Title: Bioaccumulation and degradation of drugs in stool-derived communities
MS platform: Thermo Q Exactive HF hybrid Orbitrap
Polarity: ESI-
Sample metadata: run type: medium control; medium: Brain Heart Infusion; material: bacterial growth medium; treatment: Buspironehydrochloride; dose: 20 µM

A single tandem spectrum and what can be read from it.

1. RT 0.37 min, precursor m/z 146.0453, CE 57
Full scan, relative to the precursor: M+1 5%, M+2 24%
59.0658 | 211
102.0553 | 999 C4H8NO2- (loss of CO2)
106.1003 | 246
128.0352 | 307 C5H6NO3- (loss of H2O)
146.0450 | 348 C5H8NO4- precursor
Interpretation: C5H9NO4, seen as [M-H]-; assigned to glutamic acid, NC(CCC(=O)O)C(=O)O.
Chance of each structure for C5H9NO4 [M-H]-: glutamic acid, NC(CCC(=O)O)C(=O)O: 92%; other: 8%
